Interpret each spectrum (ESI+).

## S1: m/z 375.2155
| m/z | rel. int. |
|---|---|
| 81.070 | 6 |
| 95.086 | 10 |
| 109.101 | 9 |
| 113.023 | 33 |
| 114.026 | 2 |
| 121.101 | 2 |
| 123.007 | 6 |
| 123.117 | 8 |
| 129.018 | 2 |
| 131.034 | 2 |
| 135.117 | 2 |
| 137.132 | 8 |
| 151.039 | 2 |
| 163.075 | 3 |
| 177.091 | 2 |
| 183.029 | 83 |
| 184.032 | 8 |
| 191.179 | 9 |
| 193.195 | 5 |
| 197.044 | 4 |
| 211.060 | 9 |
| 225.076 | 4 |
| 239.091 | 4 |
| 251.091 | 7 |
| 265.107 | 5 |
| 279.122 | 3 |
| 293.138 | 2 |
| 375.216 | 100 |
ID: Ion C22H31O5+, likely [M+H]+ of C22H30O5; structure open. Confidence 0.98. Eluted at 782 s.
Assigned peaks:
81.070 C6H9+
95.086 C7H11+
109.101 C8H13+
113.023 C5H5O3+
123.117 C9H15+
137.132 C10H17+
183.029 C8H7O5+
193.195 C14H25+
197.044 C9H9O5+
211.060 C10H11O5+
225.076 C11H13O5+
239.091 C12H15O5+
251.091 C13H15O5+
265.107 C14H17O5+
279.122 C15H19O5+ (C7H12 lost)
375.216 C22H31O5+ (precursor)

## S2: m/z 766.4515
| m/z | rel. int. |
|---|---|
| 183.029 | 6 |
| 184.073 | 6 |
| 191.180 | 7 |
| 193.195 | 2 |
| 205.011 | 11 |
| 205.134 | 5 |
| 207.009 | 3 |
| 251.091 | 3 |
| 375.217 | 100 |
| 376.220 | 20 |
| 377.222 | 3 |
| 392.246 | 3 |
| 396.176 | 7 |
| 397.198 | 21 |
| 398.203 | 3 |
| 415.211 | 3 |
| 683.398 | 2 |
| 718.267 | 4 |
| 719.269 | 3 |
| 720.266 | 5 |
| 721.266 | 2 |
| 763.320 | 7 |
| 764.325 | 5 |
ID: Ion C44H64NO10+, likely [2M+NH4]+ of C22H30O5; structure open. This ion alone may not settle the call. Confidence 0.91. Eluted at 785 s.
Assigned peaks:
183.029 C8H7O5+
375.217 C22H31O5+
396.176 C30H22N+
397.198 C24H29O5+

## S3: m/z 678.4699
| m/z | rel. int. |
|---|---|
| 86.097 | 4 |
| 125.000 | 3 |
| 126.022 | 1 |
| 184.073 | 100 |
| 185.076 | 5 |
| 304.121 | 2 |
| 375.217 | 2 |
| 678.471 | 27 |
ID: The ion is C35H69NO9P+. Confidence 0.98. Eluted at 786 s.
Assigned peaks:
184.073 C5H15NO4P+
678.471 C35H69NO9P+ (precursor)

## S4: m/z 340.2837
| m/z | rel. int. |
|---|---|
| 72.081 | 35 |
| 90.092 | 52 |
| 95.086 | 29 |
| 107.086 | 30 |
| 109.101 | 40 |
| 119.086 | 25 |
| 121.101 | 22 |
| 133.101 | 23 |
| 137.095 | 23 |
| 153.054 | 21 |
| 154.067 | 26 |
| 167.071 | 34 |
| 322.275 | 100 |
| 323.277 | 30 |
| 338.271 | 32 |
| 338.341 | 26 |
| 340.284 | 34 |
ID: Ion C20H38NO3+, likely [M+H]+ of C20H37NO3; structure open. Confidence 0.79. Eluted at 790 s.
Assigned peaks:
72.081 C4H10N+
90.092 C4H12NO+
95.086 C7H11+
107.086 C8H11+
109.101 C8H13+
119.086 C9H11+
121.101 C9H13+
133.101 C10H13+
137.095 C9H13O+
153.054 C8H9O3+
167.071 C9H11O3+
322.275 C20H36NO2+ (H2O lost)
340.284 C20H38NO3+ (precursor)

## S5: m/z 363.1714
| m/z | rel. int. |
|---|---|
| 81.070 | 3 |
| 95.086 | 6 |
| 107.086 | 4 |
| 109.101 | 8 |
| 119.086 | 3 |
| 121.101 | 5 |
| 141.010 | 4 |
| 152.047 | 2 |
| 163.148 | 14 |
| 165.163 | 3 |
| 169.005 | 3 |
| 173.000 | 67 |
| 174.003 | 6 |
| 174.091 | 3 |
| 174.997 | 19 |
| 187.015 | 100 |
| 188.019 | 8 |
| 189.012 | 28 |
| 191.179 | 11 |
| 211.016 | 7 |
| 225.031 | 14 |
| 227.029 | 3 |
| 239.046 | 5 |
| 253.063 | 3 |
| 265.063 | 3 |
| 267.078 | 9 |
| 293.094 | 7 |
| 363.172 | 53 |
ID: The ion is C21H28ClO3+. Confidence 0.93. Eluted at 798 s.
Assigned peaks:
95.086 C7H11+
107.086 C8H11+
109.101 C8H13+
121.101 C9H13+
163.148 C12H19+
173.000 C7H6ClO3+
187.015 C8H8ClO3+
211.016 C10H8ClO3+
225.031 C11H10ClO3+
239.046 C12H12ClO3+
267.078 C14H16ClO3+ (C7H12 lost)
293.094 C16H18ClO3+ (C5H10 lost)
363.172 C21H28ClO3+ (precursor)
Chance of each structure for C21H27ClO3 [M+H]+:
CC12CCC3C(C)(C)CCCC3(C)C1=Cc1c(cc(O)c(O)c1Cl)O2: 0.30
CC1(C)CCCC2(C)C3C=C4C(=CC(=O)C(O)=C4Cl)OC3CCC12C: 0.11
CCC1(C)CCCC2(C)C3C=C4C(=CC(=O)C(O)=C4Cl)OC3CCC12: 0.07
other: 0.52

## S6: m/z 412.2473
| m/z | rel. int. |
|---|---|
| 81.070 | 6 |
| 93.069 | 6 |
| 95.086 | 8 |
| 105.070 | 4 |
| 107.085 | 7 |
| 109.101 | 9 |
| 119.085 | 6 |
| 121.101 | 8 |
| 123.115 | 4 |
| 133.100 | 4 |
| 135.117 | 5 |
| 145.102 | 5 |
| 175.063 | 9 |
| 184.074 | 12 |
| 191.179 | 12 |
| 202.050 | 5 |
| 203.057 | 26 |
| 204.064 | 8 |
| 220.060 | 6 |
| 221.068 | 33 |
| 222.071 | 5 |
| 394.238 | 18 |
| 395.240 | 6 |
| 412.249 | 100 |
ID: Level 4: C25H33NO4 | [M+H]+. Eluted at 800 s.
Assigned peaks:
81.070 C6H9+
93.069 C7H9+
95.086 C7H11+
105.070 C8H9+
107.085 C8H11+
109.101 C8H13+
119.085 C9H11+
121.101 C9H13+
133.100 C10H13+
135.117 C10H15+
145.102 C11H13+
175.063 C10H9NO2+•
184.074 C9H12O4+•
202.050 C11H8NO3+
203.057 C11H9NO3+•
204.064 C11H10NO3+
220.060 C11H10NO4+
221.068 C11H11NO4+•
394.238 C25H32NO3+ (H2O lost)
412.249 C25H34NO4+ (precursor)

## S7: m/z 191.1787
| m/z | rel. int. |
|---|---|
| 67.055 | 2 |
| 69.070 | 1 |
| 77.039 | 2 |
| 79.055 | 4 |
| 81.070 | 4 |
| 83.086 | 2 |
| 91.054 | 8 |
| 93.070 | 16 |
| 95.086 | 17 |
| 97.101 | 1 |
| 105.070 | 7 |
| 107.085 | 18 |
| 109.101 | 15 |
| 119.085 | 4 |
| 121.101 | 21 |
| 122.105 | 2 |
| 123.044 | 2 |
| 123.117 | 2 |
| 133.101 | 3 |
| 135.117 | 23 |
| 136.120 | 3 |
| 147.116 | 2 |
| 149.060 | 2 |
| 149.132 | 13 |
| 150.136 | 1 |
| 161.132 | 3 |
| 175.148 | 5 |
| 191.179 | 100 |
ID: The ion is C14H23+. Confidence 1.00. Eluted at 805 s.
Assigned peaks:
67.055 C5H7+
69.070 C5H9+
77.039 C6H5+
79.055 C6H7+
81.070 C6H9+
83.086 C6H11+
91.054 C7H7+
93.070 C7H9+ (C7H14 lost)
95.086 C7H11+ (C7H12 lost)
97.101 C7H13+ (C7H10 lost)
105.070 C8H9+ (C6H14 lost)
107.085 C8H11+ (C6H12 lost)
109.101 C8H13+ (C6H10 lost)
119.085 C9H11+ (C5H12 lost)
121.101 C9H13+ (C5H10 lost)
123.117 C9H15+ (C5H8 lost)
133.101 C10H13+ (C4H10 lost)
135.117 C10H15+ (C4H8 lost)
147.116 C11H15+ (C3H8 lost)
149.132 C11H17+ (C3H6 lost)
161.132 C12H17+ (C2H6 lost)
175.148 C13H19+ (CH4 lost)

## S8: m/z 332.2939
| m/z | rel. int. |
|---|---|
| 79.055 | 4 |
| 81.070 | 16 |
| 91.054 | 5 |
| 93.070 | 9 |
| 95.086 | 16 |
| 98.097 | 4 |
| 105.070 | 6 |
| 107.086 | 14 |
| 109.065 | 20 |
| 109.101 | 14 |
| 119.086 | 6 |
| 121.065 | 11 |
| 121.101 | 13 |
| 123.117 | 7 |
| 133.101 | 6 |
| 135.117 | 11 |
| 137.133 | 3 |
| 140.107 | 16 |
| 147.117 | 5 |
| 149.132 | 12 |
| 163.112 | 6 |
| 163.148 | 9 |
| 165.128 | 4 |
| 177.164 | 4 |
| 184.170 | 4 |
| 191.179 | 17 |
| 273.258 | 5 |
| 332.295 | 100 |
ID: Ion C22H38NO+, likely [M+H]+ of C22H37NO; structure open. Confidence 0.73. Eluted at 808 s.
Assigned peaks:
79.055 C6H7+
81.070 C6H9+
91.054 C7H7+
93.070 C7H9+
95.086 C7H11+
98.097 C6H12N+
105.070 C8H9+
107.086 C8H11+
109.065 C7H9O+
109.101 C8H13+
119.086 C9H11+
121.065 C8H9O+
121.101 C9H13+
123.117 C9H15+
133.101 C10H13+
135.117 C10H15+
137.133 C10H17+
140.107 C8H14NO+
147.117 C11H15+
149.132 C11H17+
163.112 C11H15O+
163.148 C12H19+
165.128 C11H17O+
177.164 C13H21+
184.170 C11H22NO+
273.258 C20H33+ (C2H5NO lost)
332.295 C22H38NO+ (precursor)
Chance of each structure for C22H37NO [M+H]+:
CC(=O)NCC=C(C)CCC=C(C)CCC=C(C)CCC=C(C)C: 0.21
other: 0.79

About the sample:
Organism or sample type: Smenospongia (sponge)
Setting: Florida Keys
Material: frozen sponge tissue
Extract: dichloromethane-methanol (1:1)
Method: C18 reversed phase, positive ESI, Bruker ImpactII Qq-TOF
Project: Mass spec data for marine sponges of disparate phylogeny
